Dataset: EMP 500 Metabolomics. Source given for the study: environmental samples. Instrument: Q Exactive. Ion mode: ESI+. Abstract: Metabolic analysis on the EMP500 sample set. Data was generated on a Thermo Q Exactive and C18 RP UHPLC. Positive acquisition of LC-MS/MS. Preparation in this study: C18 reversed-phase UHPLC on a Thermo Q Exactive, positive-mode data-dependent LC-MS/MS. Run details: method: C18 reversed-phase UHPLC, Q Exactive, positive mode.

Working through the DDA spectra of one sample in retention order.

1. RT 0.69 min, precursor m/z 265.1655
72.081:29[C4H10N+ (C9H11N3O2 lost)] 85.028:56[C4H5O2+ (C9H16N4 lost)] 86.096:19[C5H12N+ (C8H9N3O2 lost)] 114.103:12[C5H12N3+ (C8H9NO2 lost)] 120.081:11[C8H10N+ (C5H11N3O2 lost)] 121.028:16[C7H5O2+ (C6H16N4 lost)] 129.102:13[C6H13N2O+ (C7H8N2O lost)] 191.117:14[C11H15N2O+ (C2H6N2O lost)] 192.102:36[C11H14NO2+ (C2H7N3 lost)] 202.134:30[C12H16N3+ (CH5NO2 lost)] 205.133:19[C12H17N2O+ (CH4N2O lost)] 206.118:29[C12H16NO2+ (CH5N3 lost)] 248.140:17[C13H18N3O2+ (NH3 lost)] 265.166:100[C13H21N4O2+ (precursor)]
Call: Formula only (level 4): C13H20N4O2, [M+H]+.

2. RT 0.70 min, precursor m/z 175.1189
60.056:56 69.034:38[C4H5O+ (C2H10N4O lost)] 70.065:88[C4H8N+ (C2H7N3O2 lost)] 83.049:36 85.029:18[C4H5O2+ (C2H10N4 lost)] 87.044:94[C4H7O2+ (C2H8N4 lost)] 114.055:100[C5H8NO2+ (CH7N3 lost)] 116.071:51[C5H10NO2+ (CH5N3 lost)] 118.066:19 125.002:38 133.927:23 151.937:62 157.076:31 175.119:62[C6H15N4O2+ (precursor)]
Call: Likely formula C6H14N4O2 ([M+H]+, ion C6H15N4O2+).
Possible structures for C6H14N4O2 [M+H]+ (probability): Arginine, NC(N)=NCCCC(N)C(=O)O, p=24% | other, p=76%

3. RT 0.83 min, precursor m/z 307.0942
56.050:25[C3H6N+] 61.011:17[C2H5S+] 70.066:15[C4H8N+] 72.081:22[C4H10N+] 86.097:23[C5H12N+] 88.040:8[C3H6NO2+] 98.060:46[C5H8NO+] 104.053:100[C4H10NS+] 110.072:16 129.103:6[C6H13N2O+ (C5H6O5S lost)] 134.045:31[C4H8NO4+ (C7H11NO2S lost)] 146.063:68[C6H12NOS+ (C5H7NO5 lost)] 174.058:24[C7H12NO2S+ (C4H7NO4 lost)] 261.055:24[C9H13N2O5S+ (C2H6O lost)]
Call: Likely formula C11H18N2O6S ([M+H]+, ion C11H19N2O6S+).
Possible structures for C11H18N2O6S [M+H]+ (probability): CSCCC(NC(C)=O)C(=O)NC(CC(=O)O)C(=O)O (in silico), p=19% | other, p=81%

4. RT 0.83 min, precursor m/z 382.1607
60.045:8[C2H6NO+] 70.065:31[C4H8N+] 86.097:22[C5H12N+] 87.055:9[C3H7N2O+] 110.071:10[C5H8N3+] 120.081:91[C8H10N+] 136.076:100[C8H10NO+] 175.087:8[C10H11N2O+] 207.113:98[C11H15N2O2+ (C6H9NO5 lost)] 213.123:7[C10H17N2O3+ (C7H7NO4 lost)] 221.127:8[C12H17N2O2+ (C5H7NO5 lost)] 235.108:54[C12H15N2O3+ (C5H9NO4 lost)] 249.160:9[C14H21N2O2+ (C3H3NO5 lost)] 269.113:7[C12H17N2O5+ (C5H7NO2 lost)]
Call: Likely formula C17H23N3O7 ([M+H]+, ion C17H24N3O7+).

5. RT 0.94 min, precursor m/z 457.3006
70.065:18[C4H8N+] 86.096:45[C5H12N+] 116.071:100[C5H10NO2+] 117.074:3 147.077:1 173.091:1 200.140:1 201.124:1 213.087:1 229.155:86[C11H21N2O3+] 230.114:7[C9H16N3O4+] 230.158:5
Call: The ion is C22H41N4O6+. Class: Carboxylic acids and derivatives.

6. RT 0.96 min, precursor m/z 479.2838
70.065:7[C4H8N+] 72.081:2 86.096:4[C5H12N+] 120.081:2 126.055:7[C6H8NO2+] 138.054:30[C5H6N4O+•] 139.058:2 154.084:14[C6H13NNaO2+] 168.066:5[C8H10NO3+] 186.076:4[C8H12NO4+] 203.104:2 204.087:4[C8H14NO5+] 251.136:100 252.140:5
Call: The ion is C22H40N4NaO6+. Class: Carboxylic acids and derivatives.

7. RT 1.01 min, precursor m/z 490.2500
70.066:16[C4H8N+] 72.081:74[C4H10N+] 84.045:17[C4H6NO+] 86.096:100[C5H12N+] 101.071:19[C4H9N2O+] 102.055:16[C4H8NO2+] 129.066:7[C5H9N2O2+] 132.102:8[C6H14NO2+] 157.098:9[C7H13N2O2+] 201.124:28[C9H17N2O3+] 229.118:7[C10H17N2O4+] 243.132:9 272.125:47[C11H18N3O5+] 357.213:18
Call: Likely formula C20H35N5O9 ([M+H]+, ion C20H36N5O9+). Class: Polypeptides.

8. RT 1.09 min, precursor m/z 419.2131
72.081:31[C4H10N+] 74.060:16[C3H8NO+] 84.045:9[C4H6NO+] 86.096:100[C5H12N+] 102.055:13[C4H8NO2+] 132.102:16[C6H14NO2+] 159.076:18[C6H11N2O3+] 159.113:20[C7H15N2O2+] 173.128:42[C8H17N2O2+] 187.108:16[C8H15N2O3+] 201.123:32[C9H17N2O3+] 215.139:9[C10H19N2O3+] 219.134:17[C9H19N2O4+] 233.149:11[C10H21N2O4+ (C7H10N2O4 lost)]
Call: Likely formula C17H30N4O8 ([M+H]+, ion C17H31N4O8+).

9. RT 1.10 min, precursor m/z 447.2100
72.081:49[C4H10N+] 84.044:23[C4H6NO+] 86.096:100[C5H12N+] 101.071:13[C4H9N2O+] 102.055:31[C4H8NO2+] 132.102:22[C6H14NO2+] 141.066:12[C6H9N2O2+] 173.129:12[C8H17N2O2+] 187.071:12[C7H11N2O4+] 197.129:15[C10H17N2O2+] 201.124:40[C9H17N2O3+] 215.140:12[C10H19N2O3+] 229.119:12[C10H17N2O4+] 243.132:25
Call: Likely formula C18H30N4O9 ([M+H]+, ion C18H31N4O9+).

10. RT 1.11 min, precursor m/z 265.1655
70.065:23[C4H8N+ (C9H13N3O2 lost)] 72.081:17[C4H10N+ (C9H11N3O2 lost)] 86.096:35[C5H12N+ (C8H9N3O2 lost)] 110.071:6[C5H8N3+ (C8H13NO2 lost)] 111.968:13 121.028:42[C7H5O2+ (C6H16N4 lost)] 129.102:28[C6H13N2O+ (C7H8N2O lost)] 176.108:21[C11H14NO+ (C2H7N3O lost)] 191.118:32[C11H15N2O+ (C2H6N2O lost)] 192.102:68[C11H14NO2+ (C2H7N3 lost)] 209.129:15[C11H17N2O2+ (C2H4N2 lost)] 234.124:13[C12H16N3O2+ (CH5N lost)] 248.140:13[C13H18N3O2+ (NH3 lost)] 265.166:100[C13H21N4O2+ (precursor)]
Call: Likely formula C13H20N4O2 ([M+H]+, ion C13H21N4O2+).

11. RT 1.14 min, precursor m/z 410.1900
70.065:20[C4H8N+] 72.081:53[C4H10N+] 84.045:12[C4H6NO+] 86.097:37[C5H12N+] 102.055:19[C4H8NO2+] 120.081:34[C8H10N+] 136.076:100[C8H10NO+] 165.055:20[C9H9O3+] 166.086:7[C9H12NO2+] 182.082:37[C9H12NO3+] 183.113:33[C9H15N2O2+] 201.124:61[C9H17N2O3+] 229.119:20[C10H17N2O4+ (C9H11NO3 lost)] 249.159:35
Call: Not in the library, but it fragments like Glu-Val-Phe (CC(C)C(NC(=O)C(N)CCC(=O)O)C(=O)NC(Cc1ccccc1)C(=O)O) offset by +15.9949 = +O. Ion C19H28N3O7+, neutral C19H27N3O7. Probably an extra oxygen (hydroxylated or oxidized form); the site is not known. The link is tentative.

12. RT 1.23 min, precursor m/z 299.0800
61.011:98[C2H5S+] 69.034:6[C4H5O+] 70.065:12 75.027:51[C3H7S+] 86.096:15 87.044:11 89.060:6 97.028:43[C5H5O2+] 103.021:12[C4H7OS+ (C7H8N4O3 lost)] 110.072:7 116.071:3 137.046:26[C5H5N4O+ (C6H10O3S lost)] 145.032:82[C6H9O2S+ (C5H6N4O2 lost)] 163.042:100[C6H11O3S+ (C5H4N4O lost)]
Call: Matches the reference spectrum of 5'-Methylthioinosine. Formula C11H14N4O4S, ion [M+H]+, structure CSCC1OC(n2cnc3c(=O)nc[nH]c32)C(O)C1O.

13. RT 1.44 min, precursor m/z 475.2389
70.065:8[C4H8N+] 72.081:43[C4H10N+] 86.096:100[C5H12N+] 102.055:7[C4H8NO2+] 148.060:11[C5H10NO4+] 187.108:25[C8H15N2O3+] 199.180:7[C11H23N2O+] 201.124:10[C9H17N2O3+] 215.103:17[C9H15N2O4+] 215.139:9[C10H19N2O3+] 229.118:10[C10H17N2O4+] 243.134:12[C11H19N2O4+] 247.129:7[C10H19N2O5+] 261.144:16[C11H21N2O5+]
Call: The ion is C20H35N4O9+. Class: Polypeptides.

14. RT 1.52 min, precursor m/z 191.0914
69.034:11[C4H5O+ (C4H10O4 lost)] 72.081:1 87.044:100[C4H7O2+ (C4H8O3 lost)] 88.048:2 105.055:15[C4H9O3+ (C4H6O2 lost)] 116.966:3 139.982:4 167.977:5
Call: Likely formula C8H14O5 ([M+H]+, ion C8H15O5+).
Possible structures for C8H14O5 [M+H]+ (probability): CC(O)CC(=O)OC(C)CC(=O)O, p=20% | other, p=80%

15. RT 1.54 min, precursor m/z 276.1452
70.065:12[C4H8N+] 72.081:20[C4H10N+] 86.097:10[C5H12N+ (C8H6N4O2 lost)] 97.076:5[C5H9N2+ (C8H9N3O2 lost)] 110.071:5[C5H8N3+ (C8H10N2O2 lost)] 114.103:38[C5H12N3+ (C8H6N2O2 lost)] 163.050:32[C8H7N2O2+ (C5H11N3 lost)] 175.051:6[C9H7N2O2+ (C4H11N3 lost)] 188.070:22[C11H10NO2+ (C2H8N4 lost)] 205.098:11[C11H13N2O2+ (C2H5N3 lost)] 216.113:11[C12H14N3O+ (CH4N2O lost)] 217.097:55[C12H13N2O2+ (CH5N3 lost)] 259.119:62[C13H15N4O2+ (NH3 lost)] 276.145:100[C13H18N5O2+ (precursor)]
Call: Likely formula C13H17N5O2 ([M+H]+, ion C13H18N5O2+).

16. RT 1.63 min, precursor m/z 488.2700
70.065:15[C4H8N+] 72.081:23[C4H10N+] 86.096:100[C5H12N+] 133.061:12[C4H9N2O3+] 136.076:18[C8H10NO+] 147.076:19[C5H11N2O3+] 200.139:15[C9H18N3O2+] 201.123:9[C9H17N2O3+] 215.139:24[C10H19N2O3+] 228.135:10[C10H18N3O3+] 229.118:12[C10H17N2O4+] 243.134:21[C11H19N2O4+] 246.145:11[C10H20N3O4+] 260.160:10[C11H22N3O4+]
Call: The ion is C21H38N5O8+.

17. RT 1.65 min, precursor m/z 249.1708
72.081:12[C4H10N+ (C9H11N3O lost)] 86.096:7[C5H12N+ (C8H9N3O lost)] 91.054:4[C7H7+ (C6H14N4O lost)] 110.071:3[C5H8N3+ (C8H13NO lost)] 114.103:11[C5H12N3+ (C8H9NO lost)] 115.087:7[C5H11N2O+ (C8H10N2 lost)] 120.081:7[C8H10N+ (C5H11N3O lost)] 132.081:16[C9H10N+ (C4H11N3O lost)] 178.086:8 189.139:35[C12H17N2+ (CH4N2O lost)] 190.123:61[C12H16NO+ (CH5N3 lost)] 191.126:4 232.144:34[C13H18N3O+ (NH3 lost)] 249.171:100[C13H21N4O+ (precursor)]
Call: Likely formula C13H20N4O ([M+H]+, ion C13H21N4O+).
Possible structures for C13H20N4O [M+H]+ (probability): N-[4-(diaminomethylideneamino)butyl]-2-phenylacetamide, NC(N)=NCCCCNC(=O)Cc1ccccc1, p=41% | Cc1ccc(C(=O)NCCCCNC(=N)N)cc1, p=4% | other, p=55%

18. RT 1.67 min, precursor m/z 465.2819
70.065:52[C4H8N+] 86.097:29[C5H12N+] 110.071:65[C5H8N3+] 116.071:6[C5H10NO2+] 120.081:16[C8H10N+] 136.076:6[C8H10NO+] 138.066:8[C6H8N3O+] 178.134:29[C10H16N3+] 206.129:8[C11H16N3O+] 215.139:33[C10H19N2O3+] 217.118:18[C9H17N2O4+] 223.155:87[C11H19N4O+] 233.165:8[C14H21N2O+] 251.150:100[C12H19N4O2+]
Call: Likely formula C22H36N6O5 ([M+H]+, ion C22H37N6O5+).
Possible structures for C22H36N6O5 [M+H]+ (probability): CC(C)CC(N)C(=O)NC(Cc1cnc[nH]1)C(=O)N1CCCC1C(=O)NC(C(=O)O)C(C)C (in silico), p=12% | CCC(C)C(N)C(=O)NC(Cc1cnc[nH]1)C(=O)N1CCCC1C(=O)NC(C(=O)O)C(C)C (in silico), p=5% | other, p=83%

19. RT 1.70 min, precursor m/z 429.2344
70.065:57[C4H8N+] 72.081:100[C4H10N+] 86.096:90[C5H12N+] 116.071:73[C5H10NO2+] 173.092:11[C7H13N2O3+] 185.165:12[C10H21N2O+] 187.108:53[C8H15N2O3+] 201.087:20[C8H13N2O4+] 203.103:41[C8H15N2O4+] 214.119:15[C9H16N3O3+] 215.103:51[C9H15N2O4+] 215.138:19[C10H19N2O3+] 217.118:13[C9H17N2O4+] 314.171:14[C14H24N3O5+ (C5H9NO2 lost)]
Call: Likely formula C19H32N4O7 ([M+H]+, ion C19H33N4O7+).

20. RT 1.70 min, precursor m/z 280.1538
60.081:12[C3H10N+ protonated trimethylamine] 70.065:1 72.081:1 85.028:100[C4H5O2+ acylcarnitine marker] 86.032:2 86.096:2 91.054:6[C7H7+ benzyl/tropylium] 144.102:3[C7H14NO2+ (C8H8O2 lost)] 221.081:9[C12H13O4+ (C3H9N lost)] 280.154:44[C15H22NO4+ (precursor)]
Call: Phenylacetyl-carnitine, C15H22NO4, [M]+, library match (level 2). SMILES C[N+](C)(C)CC(CC(=O)O)OC(=O)Cc1ccccc1

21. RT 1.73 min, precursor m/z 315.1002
70.065:4[C4H8N+] 72.081:3 86.096:10[C5H12N+] 105.070:100[C8H9+] 106.073:3 120.081:3 122.096:23[C8H12N+ (C5H7NO5S lost)] 126.022:16[C2H8NO3S+ (C11H11NO2 lost)] 148.076:27[C9H10NO+ (C4H9NO4S lost)] 172.076:3 190.086:39[C11H12NO2+ (C2H7NO3S lost)] 208.097:6[C11H14NO3+ (C2H5NO2S lost)] 297.090:9[C13H17N2O4S+ (H2O lost)] 315.100:36[C13H19N2O5S+ (precursor)]
Call: Likely formula C13H18N2O5S ([M+H]+, ion C13H19N2O5S+).

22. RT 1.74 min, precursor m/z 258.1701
60.081:11[C3H10N+ (C10H14O4 lost)] 69.070:4 70.065:4[C4H8N+ (C9H16O4 lost)] 72.081:5[C4H10N+ (C9H14O4 lost)] 84.045:5[C4H6NO+ (C9H18O3 lost)] 85.028:100[C4H5O2+ (C9H19NO2 lost)] 86.096:14[C5H12N+ (C8H12O4 lost)] 97.065:4 115.075:6[C6H11O2+ (C7H13NO2 lost)] 120.081:4[C8H10N+ (C5H14O4 lost)] 144.102:3 195.150:5 199.096:15[C10H15O4+ (C3H9N lost)] 258.170:36[C13H24NO4+ (precursor)]
Call: Fragments are those of a acylcarnitine. Mass fits CAR 6:1, C13H23NO4, as [M+H]+.

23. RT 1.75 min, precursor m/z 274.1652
70.065:12[C4H8N+] 72.081:21[C4H10N+] 84.044:12[C4H6NO+ (C10H14N4 lost)] 86.096:37[C5H12N+ (C9H8N4O lost)] 114.103:47[C5H12N3+ (C9H8N2O lost)] 115.087:10[C5H11N2O+ (C9H9N3 lost)] 131.129:12[C5H15N4+ (C9H5NO lost)] 144.044:98[C9H6NO+ (C5H14N4 lost)] 146.118:20 197.129:15 214.134:16[C13H16N3+ (CH4N2O lost)] 215.118:13[C13H15N2O+ (CH5N3 lost)] 257.139:24[C14H17N4O+ (NH3 lost)] 274.166:100[C14H20N5O+ (precursor)]
Call: Likely formula C14H19N5O ([M+H]+, ion C14H20N5O+).
Possible structures for C14H19N5O [M+H]+ (probability): NC(N)=NCCCCNC(=O)c1c[nH]c2ccccc12, p=45% | other, p=55%

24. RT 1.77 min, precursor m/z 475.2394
70.065:9[C4H8N+] 72.081:21[C4H10N+] 86.096:100[C5H12N+] 132.102:7[C6H14NO2+] 183.113:7[C9H15N2O2+] 187.144:10[C9H19N2O2+] 200.139:6[C9H18N3O2+] 201.123:17[C9H17N2O3+] 215.139:8[C10H19N2O3+] 217.082:6[C8H13N2O5+] 229.118:13[C10H17N2O4+] 245.077:12[C9H13N2O6+] 247.129:13[C10H19N2O5+] 344.146:6[C14H22N3O7+ (C6H13NO2 lost)]
Call: Likely formula C20H34N4O9 ([M+H]+, ion C20H35N4O9+). Class: Polypeptides.

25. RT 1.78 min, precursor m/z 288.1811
72.081:14[C4H10N+] 86.096:3[C5H12N+] 114.103:15[C5H12N3+ (C10H10N2O lost)] 115.087:8[C5H11N2O+ (C10H11N3 lost)] 130.065:37[C9H8N+ (C6H14N4O lost)] 140.082:8[C6H10N3O+ (C9H12N2 lost)] 158.060:3[C10H8NO+ (C5H14N4 lost)] 159.092:5[C10H11N2+ (C5H11N3O lost)] 187.086:4[C11H11N2O+ (C4H11N3 lost)] 228.149:29[C14H18N3+ (CH4N2O lost)] 229.133:50[C14H17N2O+ (CH5N3 lost)] 230.137:4 271.155:31[C15H19N4O+ (NH3 lost)] 288.181:100[C15H22N5O+ (precursor)]
Call: Likely formula C15H21N5O ([M+H]+, ion C15H22N5O+). Class: Indoles and derivatives.
Possible structures for C15H21N5O [M+H]+ (probability): NC(N)=NCCCCNC(=O)Cc1c[nH]c2ccccc12, p=48% | other, p=52%

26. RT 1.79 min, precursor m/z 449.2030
70.065:100[C4H8N+] 72.081:14[C4H10N+] 84.081:8[C5H10N+] 86.097:35[C5H12N+] 116.071:11[C5H10NO2+] 120.081:19[C8H10N+] 127.087:6[C6H11N2O+] 136.076:19[C8H10NO+] 166.086:9[C9H12NO2+] 185.092:20[C8H13N2O3+] 213.087:20[C9H13N2O4+] 263.139:16[C14H19N2O3+ (C7H10N2O4 lost)] 279.133:9[C14H19N2O4+ (C7H10N2O3 lost)] 284.124:17[C12H18N3O5+ (C9H11NO2 lost)]
Call: Likely formula C21H28N4O7 ([M+H]+, ion C21H29N4O7+). Class: Polypeptides.
Possible structures for C21H28N4O7 [M+H]+ (probability): CC(NC(=O)C1CCCN1C(=O)C(N)CC(=O)O)C(=O)NC(Cc1ccccc1)C(=O)O (in silico), p=18% | other, p=82%

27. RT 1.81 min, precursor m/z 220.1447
69.070:5[C5H9+ (C7H9N3O lost)] 74.024:2 84.081:7[C5H10N+ (C7H8N2O lost)] 86.096:11[C5H12N+ (C7H6N2O lost)] 90.977:5 130.065:100[C9H8N+ (C3H10N2O lost)] 131.069:5 142.086:5 144.045:5 158.060:15 160.076:5[C10H10NO+ (C2H8N2 lost)] 174.055:7 175.087:52[C10H11N2O+ (C2H7N lost)] 202.087:4
Call: The ion is C12H18N3O+.

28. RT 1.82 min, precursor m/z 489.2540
70.065:6[C4H8N+] 72.081:8[C4H10N+] 86.097:100[C5H12N+] 102.055:7[C4H8NO2+] 132.102:6[C6H14NO2+] 148.061:6[C5H10NO4+] 183.113:6[C9H15N2O2+] 197.129:7[C10H17N2O2+] 201.123:25[C9H17N2O3+] 215.139:9[C10H19N2O3+] 229.118:22[C10H17N2O4+] 243.134:16[C11H19N2O4+] 247.129:5[C10H19N2O5+] 261.144:13[C11H21N2O5+]
Call: Likely formula C21H36N4O9 ([M+H]+, ion C21H37N4O9+). Class: Polypeptides.

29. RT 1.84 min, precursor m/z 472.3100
70.065:12[C4H8N+] 72.081:38[C4H10N+] 84.044:5[C4H6NO+] 86.096:100[C5H12N+] 116.071:5[C5H10NO2+] 130.050:27[C5H8NO3+] 147.076:87[C5H11N2O3+] 185.165:59[C10H21N2O+] 199.181:9[C11H23N2O+] 213.160:58[C11H21N2O2+] 227.175:7[C12H23N2O2+] 243.133:8[C11H19N2O4+] 260.160:63[C11H22N3O4+] 326.244:8[C17H32N3O3+ (C5H10N2O3 lost)]
Call: Likely formula C22H41N5O6 ([M+H]+, ion C22H42N5O6+).

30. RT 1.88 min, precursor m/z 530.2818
70.065:64[C4H8N+] 72.081:8[C4H10N+] 86.097:14[C5H12N+] 132.102:2 157.097:11[C7H13N2O2+] 169.097:2 183.149:2 185.092:11[C8H13N2O3+] 187.108:28[C8H15N2O3+] 215.103:11[C9H15N2O4+] 229.155:100[C11H21N2O3+] 230.158:7 302.133:3 316.187:15[C14H26N3O5+]
Call: Likely formula C23H39N5O9 ([M+H]+, ion C23H40N5O9+).

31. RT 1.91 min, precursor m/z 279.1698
69.070:4[C5H9+] 70.065:12[C4H8N+] 72.081:5[C4H10N+] 84.044:5[C4H6NO+ (C11H17NO2 lost)] 86.096:100[C5H12N+ (C10H11NO3 lost)] 88.039:3[C3H6NO2+ (C12H17NO lost)] 116.071:3[C5H10NO2+ (C10H13NO lost)] 120.081:12[C8H10N+ (C7H13NO3 lost)] 121.084:4 135.044:7 149.023:3[C8H5O3+ (C7H18N2 lost)] 166.086:8[C9H12NO2+ (C6H11NO lost)] 205.134:2 206.118:6
Call: [M+H]+ of H-Leu-Phe-OH (C15H22N2O3); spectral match. C(c1ccccc1)C(NC(=O)C(N)CC(C)C)C(=O)O Isomers are not excluded.

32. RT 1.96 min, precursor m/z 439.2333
70.065:16[C4H8N+] 72.081:6[C4H10N+] 86.097:8[C5H12N+] 120.081:7[C8H10N+] 130.065:27[C9H8N+] 151.039:7[C8H7O3+] 176.107:50[C11H14NO+] 208.097:70[C11H14NO3+] 215.118:100[C13H15N2O+] 216.121:7 229.098:6[C13H13N2O2+] 247.180:24[C15H23N2O+ (C9H8N2O3 lost)] 289.154:10[C16H21N2O3+ (C8H10N2O lost)] 439.235:92[C24H31N4O4+ (precursor)]
Call: Likely formula C24H30N4O4 ([M+H]+, ion C24H31N4O4+).

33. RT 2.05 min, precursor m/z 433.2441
70.065:14[C4H8N+] 72.081:16[C4H10N+] 86.096:8[C5H12N+] 116.071:64[C5H10NO2+] 120.081:100[C8H10N+] 121.084:3 143.118:34[C7H15N2O+] 171.113:29[C8H15N2O2+] 215.140:2 245.164:1 263.139:45[C14H19N2O3+ (C8H14N2O2 lost)] 264.142:3 273.159:7[C16H21N2O2+ (C6H12N2O3 lost)] 318.181:7[C17H24N3O3+ (C5H9NO2 lost)]
Call: Likely formula C22H32N4O5 ([M+H]+, ion C22H33N4O5+).
Possible structures for C22H32N4O5 [M+H]+ (probability): CC(N)C(=O)NC(C(=O)NC(Cc1ccccc1)C(=O)N1CCCC1C(=O)O)C(C)C (in silico), p=14% | other, p=86%
